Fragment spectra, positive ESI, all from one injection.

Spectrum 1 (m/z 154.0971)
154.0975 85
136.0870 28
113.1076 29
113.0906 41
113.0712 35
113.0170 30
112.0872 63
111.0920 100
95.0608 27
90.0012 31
The ion is C7H12N3O+. tR 18.1 min.
Annotated peaks: 95.0608: C5H7N2+ (loss of C2H5NO) | 111.0920: C6H11N2+ (loss of HNCO) | 112.0872: C5H10N3+ (loss of C2H2O) | 113.0712: C5H9N2O+ (loss of C2H3N) | 136.0870: C7H10N3+ (loss of H2O) | 154.0975: C7H12N3O+ precursor

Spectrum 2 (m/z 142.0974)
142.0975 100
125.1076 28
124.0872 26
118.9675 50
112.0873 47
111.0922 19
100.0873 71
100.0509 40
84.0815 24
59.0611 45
The ion is C6H12N3O+. tR 18.1 min.
Annotated peaks: 59.0611: C2H7N2+ (loss of C4H5NO) | 84.0815: C5H10N+ (loss of CH2N2O) | 100.0509: C3H6N3O+ (loss of C3H6) | 100.0873: C4H10N3+ (loss of C2H2O) | 112.0873: C5H10N3+ (loss of CH2O) | 124.0872: C6H10N3+ (loss of H2O) | 142.0975: C6H12N3O+ precursor

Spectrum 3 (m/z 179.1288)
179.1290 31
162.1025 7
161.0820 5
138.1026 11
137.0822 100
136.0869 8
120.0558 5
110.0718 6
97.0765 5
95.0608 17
The ion is C9H15N4+. tR 18.1 min.
Annotated peaks: 95.0608: C5H7N2+ (loss of C4H8N2) | 97.0765: C5H9N2+ (loss of C4H6N2) | 110.0718: C5H8N3+ (loss of C4H7N) | 120.0558: C6H6N3+ (loss of C3H9N) | 136.0869: C7H10N3+ (loss of C2H5N) | 137.0822: C6H9N4+ (loss of C3H6) | 138.1026: C7H12N3+ (loss of C2H3N) | 162.1025: C9H12N3+ (loss of NH3) | 179.1290: C9H15N4+ precursor

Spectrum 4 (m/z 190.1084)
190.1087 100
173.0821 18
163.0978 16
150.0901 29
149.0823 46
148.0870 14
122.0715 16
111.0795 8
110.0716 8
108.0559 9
Best ion formula, uncertain: C9H12N5+. tR 18.1 min.
Annotated peaks: 108.0559: C5H6N3+ (loss of C4H6N2) | 110.0716: C5H8N3+ (loss of C4H4N2) | 122.0715: C6H8N3+ (loss of C3H4N2) | 148.0870: C8H10N3+ (loss of CH2N2) | 149.0823: C7H9N4+ (loss of C2H3N) | 150.0901: C7H10N4+• | 163.0978: C8H11N4+ (loss of HCN) | 173.0821: C9H9N4+ (loss of NH3) | 190.1087: C9H12N5+ precursor

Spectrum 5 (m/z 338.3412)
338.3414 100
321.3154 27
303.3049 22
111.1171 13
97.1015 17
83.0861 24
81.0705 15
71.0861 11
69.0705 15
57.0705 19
Likely formula C22H43NO ([M+H]+, ion C22H44NO+). tR 18.1 min.
Annotated peaks: 57.0705: C4H9+ | 69.0705: C5H9+ | 71.0861: C5H11+ | 81.0705: C6H9+ | 83.0861: C6H11+ | 97.1015: C7H13+ | 111.1171: C8H15+ | 303.3049: C22H39+ (loss of H2O + NH3) | 321.3154: C22H41O+ (loss of NH3) | 338.3414: C22H44NO+ precursor

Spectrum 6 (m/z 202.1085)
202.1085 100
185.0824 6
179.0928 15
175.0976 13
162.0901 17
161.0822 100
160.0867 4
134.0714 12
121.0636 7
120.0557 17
The ion is C10H12N5+. tR 18.2 min.
Annotated peaks: 120.0557: C6H6N3+ (loss of C4H6N2) | 134.0714: C7H8N3+ (loss of C3H4N2) | 161.0822: C8H9N4+ (loss of C2H3N) | 162.0901: C8H10N4+• | 175.0976: C9H11N4+ (loss of HCN) | 185.0824: C10H9N4+ (loss of NH3) | 202.1085: C10H12N5+ precursor

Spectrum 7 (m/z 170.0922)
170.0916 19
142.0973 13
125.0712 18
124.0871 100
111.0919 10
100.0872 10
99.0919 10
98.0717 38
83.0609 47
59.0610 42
The ion is C7H12N3O2+. tR 18.2 min.
Annotated peaks: 59.0610: C2H7N2+ | 83.0609: C4H7N2+ (loss of C3H5NO2) | 98.0717: C4H8N3+ (loss of C3H4O2) | 99.0919: C5H11N2+ (loss of C2HNO2) | 100.0872: C4H10N3+ (loss of C3H2O2) | 111.0919: C6H11N2+ (loss of CHNO2) | 124.0871: C6H10N3+ (loss of CH2O2) | 125.0712: C6H9N2O+ (loss of CH3NO) | 142.0973: C6H12N3O+ (loss of CO) | 170.0916: C7H12N3O2+ precursor

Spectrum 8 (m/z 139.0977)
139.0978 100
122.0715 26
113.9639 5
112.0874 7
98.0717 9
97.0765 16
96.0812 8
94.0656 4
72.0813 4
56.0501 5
The ion is C6H11N4+. tR 18.2 min.
Annotated peaks: 56.0501: C3H6N+ (loss of C3H5N3) | 72.0813: C4H10N+ (loss of C2HN3) | 97.0765: C5H9N2+ (loss of CH2N2) | 98.0717: C4H8N3+ (loss of C2H3N) | 112.0874: C5H10N3+ (loss of HCN) | 122.0715: C6H8N3+ (loss of NH3) | 139.0978: C6H11N4+ precursor

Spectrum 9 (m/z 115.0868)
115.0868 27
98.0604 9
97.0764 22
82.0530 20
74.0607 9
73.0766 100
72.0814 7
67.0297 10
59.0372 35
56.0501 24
Likely formula C5H10N2O ([M+H]+, ion C5H11N2O+). tR 18.2 min.
Annotated peaks: 56.0501: C3H6N+ (loss of C2H5NO) | 67.0297: C3H3N2+ (loss of C2H8O) | 72.0814: C4H10N+ (loss of HNCO) | 73.0766: C3H9N2+ (loss of C2H2O) | 74.0607: C3H8NO+ (loss of C2H3N) | 97.0764: C5H9N2+ (loss of H2O) | 98.0604: C5H8NO+ (loss of NH3) | 115.0868: C5H11N2O+ precursor

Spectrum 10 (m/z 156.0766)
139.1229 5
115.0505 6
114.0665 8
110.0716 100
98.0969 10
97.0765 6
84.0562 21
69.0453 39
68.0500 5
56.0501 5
Likely formula C6H9N3O2 ([M+H]+, ion C6H10N3O2+). tR 18.2 min.
Annotated peaks: 56.0501: C3H6N+ | 68.0500: C4H6N+ (loss of C2H4N2O2) | 69.0453: C3H5N2+ (loss of C3H5NO2) | 84.0562: C3H6N3+ (loss of C3H4O2) | 97.0765: C5H9N2+ (loss of CHNO2) | 110.0716: C5H8N3+ (loss of CH2O2) | 114.0665: C4H8N3O+ (loss of C2H2O) | 115.0505: C4H7N2O2+ (loss of C2H3N)
Ranked candidates for C6H9N3O2 [M+H]+: histidine, NC(Cc1c[nH]cn1)C(=O)O (0.13) | 3-(1-Pyrazolyl)-alanine, NC(Cn1cccn1)C(=O)O (0.07) | 2-(pyrazol-1-ylamino)propanoic acid, CC(Nn1cccn1)C(=O)O (0.07) | other (0.73)

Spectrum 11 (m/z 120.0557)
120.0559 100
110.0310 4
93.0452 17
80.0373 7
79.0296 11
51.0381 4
The ion is C6H6N3+. tR 18.2 min.
Annotated peaks: 79.0296: C4H3N2+ (loss of C2H3N) | 80.0373: C4H4N2+• | 93.0452: C5H5N2+ (loss of HCN) | 120.0559: C6H6N3+ precursor

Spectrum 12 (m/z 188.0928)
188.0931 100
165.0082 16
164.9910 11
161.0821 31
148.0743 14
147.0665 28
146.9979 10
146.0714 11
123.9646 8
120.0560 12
The ion is C9H10N5+. tR 18.2 min.
Annotated peaks: 120.0560: C6H6N3+ (loss of C3H4N2) | 146.0714: C8H8N3+ (loss of CH2N2) | 147.0665: C7H7N4+ (loss of C2H3N) | 148.0743: C7H8N4+• | 161.0821: C8H9N4+ (loss of HCN) | 188.0931: C9H10N5+ precursor

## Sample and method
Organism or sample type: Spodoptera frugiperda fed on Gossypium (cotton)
MS platform: Q Exactive
Preparation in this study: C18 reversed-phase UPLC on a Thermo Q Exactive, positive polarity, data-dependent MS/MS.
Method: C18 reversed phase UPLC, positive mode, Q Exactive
Material: larval faeces
Project: Massive Cotton pos gutcontent faeces
